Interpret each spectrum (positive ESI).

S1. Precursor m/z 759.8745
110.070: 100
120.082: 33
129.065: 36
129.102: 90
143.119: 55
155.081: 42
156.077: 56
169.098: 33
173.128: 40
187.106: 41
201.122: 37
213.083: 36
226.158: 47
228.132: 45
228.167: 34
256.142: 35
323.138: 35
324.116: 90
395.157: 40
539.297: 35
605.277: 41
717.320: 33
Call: Not annotated. RT = 289 s

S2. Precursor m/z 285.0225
92.050: 18 C6H6N+ (C4H4ClN3O2S lost)
93.053: 1
108.046: 100 C6H6NO+ (C4H4ClN3OS lost)
109.048: 6
130.017: 12 C4H5ClN3+ (C6H5NO2S lost)
132.014: 4
156.012: 88 C6H6NO2S+ (C4H4ClN3 lost)
157.015: 6
158.008: 4
184.075: 2
219.043: 2
Call: Sulfachloropyridazine, Nc1ccc(S(=O)(=O)Nc2ccc(Cl)nn2)cc1 or a close isomer (C10H9ClN4O2S, [M+H]+). Likely class: Benzene and substituted derivatives. RT = 214 s.
Possible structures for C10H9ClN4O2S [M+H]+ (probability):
Sulfachloropyridazine, Nc1ccc(S(=O)(=O)Nc2ccc(Cl)nn2)cc1, p=42%
Sulfaclozine, Nc1ccc(S(=O)(=O)Nc2cncc(Cl)n2)cc1, p=6%
something else, p=52%

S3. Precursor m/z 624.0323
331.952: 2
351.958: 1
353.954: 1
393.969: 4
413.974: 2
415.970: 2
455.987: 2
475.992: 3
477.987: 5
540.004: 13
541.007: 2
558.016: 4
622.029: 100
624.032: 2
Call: Not annotated. RT = 101 s

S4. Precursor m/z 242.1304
115.054: 16 C9H7+ (C4H14ClNO lost)
116.062: 20
117.063: 2
132.080: 5 C9H10N+ (C4H11ClO lost)
133.088: 6
143.060: 2
151.030: 16
152.032: 2
153.030: 6
168.058: 100 C9H11ClN+ (C4H10O lost)
169.060: 10
170.054: 28
186.067: 1
Call: threo-Dihydrobupropion, CC(NC(C)(C)C)C(O)c1cccc(Cl)c1; C13H20ClNO, [M+H]+. No standard was run. RT = 257 s.
Possible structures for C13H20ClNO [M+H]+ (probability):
threo-Dihydrobupropion, CC(NC(C)(C)C)C(O)c1cccc(Cl)c1, p=92%
something else, p=8%

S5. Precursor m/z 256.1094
103.054: 20 C8H7+ (C5H12ClNO2 lost)
115.054: 6 C9H7+ (C4H12ClNO2 lost)
130.065: 33 C9H8N+ (C4H11ClO2 lost)
131.073: 100
132.080: 31 C9H10N+ (C4H9ClO2 lost)
139.031: 96 C8H8Cl+ (C5H11NO2 lost)
140.033: 11
141.028: 28
147.067: 7
150.023: 9
152.021: 8
166.041: 68 C9H9ClN+ (C4H10O2 lost)
167.026: 15 C9H8ClO+ (C4H11NO lost)
167.049: 83
168.039: 18
169.023: 7
169.046: 19
184.051: 18 C9H11ClNO+ (C4H8O lost)
220.088: 10 C13H15ClN+ (2 H2O lost)
238.099: 89 C13H17ClNO+ (H2O lost)
239.102: 14
240.095: 31
Call: Tentative: Radafaxine (C13H18ClNO2, [M+H]+), CC1NC(C)(C)COC1(O)c1cccc(Cl)c1, or a close isomer. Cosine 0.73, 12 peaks. RT = 206 s

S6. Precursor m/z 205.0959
91.052: 4 C2H7N2O2+ (C9H6 lost)
115.054: 27 C9H7+ (C2H6N2O2 lost)
116.057: 5
117.058: 25
118.065: 86 C8H8N+ (C3H5NO2 lost)
119.067: 8
130.065: 18 C9H8N+ indolylmethyl (quinolinium)
131.068: 4
132.081: 28 C9H10N+ (C2H3NO2 lost)
142.065: 27 C10H8N+ (CH5NO2 lost)
143.072: 41
144.079: 42 C10H10N+ (CH3NO2 lost)
145.066: 5
145.083: 5
146.059: 100 C9H8NO+ (C2H5NO lost)
147.063: 9
159.091: 22 C10H11N2+ tryptophan immonium
160.080: 4
170.059: 16 C11H8NO+ (H2O + NH3 lost)
171.062: 3
188.071: 21 C11H10NO2+ (NH3 lost)
189.072: 5
Call: Neutral formula C11H12N2O2 ([M+H]+); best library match Tryptophan, SMILES NC(Cc1c[nH]c2ccccc12)C(=O)O. No standard was run, so an isomer is possible. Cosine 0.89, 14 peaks. RT = 39 s

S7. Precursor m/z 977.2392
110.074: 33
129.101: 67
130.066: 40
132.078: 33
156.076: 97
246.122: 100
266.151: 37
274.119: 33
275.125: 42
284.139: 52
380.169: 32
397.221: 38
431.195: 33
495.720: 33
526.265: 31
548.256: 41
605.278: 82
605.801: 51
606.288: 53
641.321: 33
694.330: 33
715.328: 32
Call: Not annotated. RT = 272 s

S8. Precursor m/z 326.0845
189.020: 5 C10H6ClN2+ (C8H8FN lost)
208.053: 5 C14H7FN+ (C4H7ClN2 lost)
209.062: 13
223.079: 8
230.050: 5 C12H9ClN3+ (C6H5F lost)
244.031: 17 C14H8ClFN+ (C4H6N2 lost)
245.036: 4
246.029: 3
249.082: 16 C16H10FN2+ (C2H4ClN lost)
250.089: 10
257.037: 3
258.046: 7 C15H10ClFN+ (C3H4N2 lost)
260.045: 3
284.051: 4
285.057: 14 C16H11ClFN2+ (C2H3N lost)
286.060: 3
290.107: 16 C18H13FN3+ (HCl lost)
291.115: 90
292.119: 16
309.058: 9 C18H11ClFN2+ (NH3 lost)
311.057: 3
326.085: 100 C18H14ClFN3+ (precursor)
Call: C18H13ClFN3, seen as [M+H]+. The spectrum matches Midazolam, Cc1ncc2n1-c1ccc(Cl)cc1C(c1ccccc1F)=NC2 (MSI level 2). RT = 300 s

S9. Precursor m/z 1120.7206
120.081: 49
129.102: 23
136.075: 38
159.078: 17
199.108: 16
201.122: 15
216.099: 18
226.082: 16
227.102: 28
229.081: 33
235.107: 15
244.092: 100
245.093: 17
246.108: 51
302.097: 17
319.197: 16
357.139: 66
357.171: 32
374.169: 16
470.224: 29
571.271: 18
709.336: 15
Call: Unassigned. RT = 419 s

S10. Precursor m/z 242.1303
103.056: 2
115.054: 22 C9H7+ (C4H14ClNO lost)
116.062: 27
117.060: 2
125.015: 1
130.065: 7
131.072: 14
132.079: 8 C9H10N+ (C4H11ClO lost)
133.088: 6
139.031: 4
141.027: 3
143.060: 2
151.031: 19
152.034: 1
153.030: 6
166.041: 3
167.030: 2
168.057: 100 C9H11ClN+ (C4H10O lost)
169.024: 1
169.060: 11
170.053: 31
184.052: 1
Call: threo-Dihydrobupropion, CC(NC(C)(C)C)C(O)c1cccc(Cl)c1; C13H20ClNO, [M+H]+. No standard was run. Likely class: Benzene and substituted derivatives. RT = 252 s.
Possible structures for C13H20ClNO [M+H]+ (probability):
threo-Dihydrobupropion, CC(NC(C)(C)C)C(O)c1cccc(Cl)c1, p=96%
something else, p=4%

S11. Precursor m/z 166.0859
91.054: 5 C7H7+ benzyl/tropylium
93.070: 2
94.070: 1
102.047: 4
103.054: 96 C8H7+ (CH5NO2 lost)
104.058: 13
105.062: 1
107.049: 2
118.065: 3
119.072: 3
120.081: 100
121.083: 11
Call: Phenylalanine, NC(Cc1ccccc1)C(=O)O; C9H11NO2, [M+H]+. No standard was run. Likely class: Carboxylic acids and derivatives. RT = 33 s.
Possible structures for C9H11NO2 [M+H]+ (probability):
Phenylalanine, NC(Cc1ccccc1)C(=O)O, p=92%
something else, p=8%

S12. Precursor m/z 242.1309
115.055: 20 C9H7+ (C4H14ClNO lost)
116.062: 25
117.062: 2
132.081: 4 C9H10N+ (C4H11ClO lost)
133.088: 6
143.060: 2
151.031: 16
152.032: 1
153.031: 5
168.058: 100 C9H11ClN+ (C4H10O lost)
169.061: 9
170.055: 28
171.057: 1
Call: threo-Dihydrobupropion, CC(NC(C)(C)C)C(O)c1cccc(Cl)c1; C13H20ClNO, [M+H]+. No standard was run. Likely class: Benzene and substituted derivatives. RT = 259 s.
Possible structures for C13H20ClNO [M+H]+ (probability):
threo-Dihydrobupropion, CC(NC(C)(C)C)C(O)c1cccc(Cl)c1, p=91%
something else, p=9%

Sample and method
Source: Homo sapiens
MS platform: maXis
Study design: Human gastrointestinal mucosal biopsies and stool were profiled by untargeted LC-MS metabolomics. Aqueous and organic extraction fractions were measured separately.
This injection: material: gastrointestinal mucosal biopsy or stool; method: aqueous extract, maXis
Data set: Human dataset
